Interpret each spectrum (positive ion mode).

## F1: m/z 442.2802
Strong [> 25 %]: 93.0700 [C7H9+] 95.0491 [C6H7O+] 95.0855 [C7H11+] 99.0441 [C5H7O2+] 107.0856 [C8H11+] 109.0649 [C7H9O+] 111.0805 [C7H11O+] 123.0805 125.0962 133.1012 149.0962 153.0910 165.0911 167.1068 183.1017 [C10H15O3+] 371.2218 [C23H31O4+ loss of H9NO3] 389.2323 [C23H33O5+ loss of 2 H2O + NH3] 407.2442 [C23H35O6+ loss of H2O + NH3]
What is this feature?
The ion is C23H40NO7+. Confidence 0.97. Elutes at 8.1 min.

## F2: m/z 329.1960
Strong [> 25 %]: 97.0648 [C6H9O+] 109.1012 [C8H13+] 111.0804 [C7H11O+] 139.0753 [C8H11O2+] 157.0859 [C8H13O3+] 311.1853 [C17H27O5+ loss of H2O]
Weak [≤ 25 %]: 83.0856 [C6H11+] 93.0699 [C7H9+] 95.0855 101.0597 [C5H9O2+] 109.0648 115.0753 [C6H11O2+] 119.0855 121.0647 129.0545 [C6H9O3+] 155.1067 [C9H15O2+] 173.1172 [C9H17O3+] 185.0808
Identity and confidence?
The ion is C17H29O6+. Confidence 1.00. Elutes at 8.0 min.

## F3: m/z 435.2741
Strong [> 25 %]: 85.0649 [C5H9O+] 93.0700 [C7H9+] 95.0856 [C7H11+] 99.0441 [C5H7O2+] 107.0856 [C8H11+] 109.0649 [C7H9O+] 119.0856 [C9H11+] 123.0805 125.0961 133.1012 135.0805 145.1012 149.0962 153.0911 165.0912 167.1067 183.1019 [C10H15O3+] 205.1223 [C13H17O2+]
Annotation?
The ion is C25H39O6+. Confidence 0.99. Elutes at 8.1 min.

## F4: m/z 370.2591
Strong [> 25 %]: 93.0699 [C7H9+] 99.0440 [C5H7O2+] 107.0855 [C8H11+] 119.0855 [C9H11+] 121.1011 133.1011 137.0961 159.1169 165.0910 167.1066 177.1273 [C12H17O+] 183.1016 [C10H15O3+] 195.1379 [C12H19O2+] 209.1171 [C12H17O3+] 213.1483 [C12H21O3+] 317.2105 [C20H29O3+ loss of 2 H2O + NH3] 335.1838 335.2209 [C20H31O4+ loss of H2O + NH3]
What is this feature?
Ion C20H36NO5+, likely [M+NH4]+ of C20H32O5; structure open. Confidence 0.98. Elutes at 8.1 min.

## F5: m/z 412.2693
Strong [> 25 %]: 85.0649 [C5H9O+] 109.0648 [C7H9O+] 167.1067 237.1485 [C14H21O3+]
Weak [≤ 25 %]: 93.0699 [C7H9+] 95.0492 [C6H7O+] 99.0441 [C5H7O2+] 107.0856 [C8H11+] 121.1012 125.0961 127.0754 141.0910 [C8H13O2+] 149.0961 165.0911 183.1015 [C10H15O3+] 219.1380 [C14H19O2+] 359.2217 [C22H31O4+ loss of 2 H2O + NH3] 377.2326 [C22H33O5+ loss of H2O + NH3]
What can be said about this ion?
Ion C22H38NO6+, likely [M+NH4]+ of C22H34O6; structure open. Confidence 0.99. Elutes at 8.1 min.

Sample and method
Source given for the study: environmental samples
Mass spectrometer: Q Exactive
Study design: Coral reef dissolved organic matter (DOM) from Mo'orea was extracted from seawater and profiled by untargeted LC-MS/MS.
Setting: coral reef, Mo'orea
Material: seawater DOM (PPL extract)
Method: Q Exactive LC-MS/MS, PPL extract
Title: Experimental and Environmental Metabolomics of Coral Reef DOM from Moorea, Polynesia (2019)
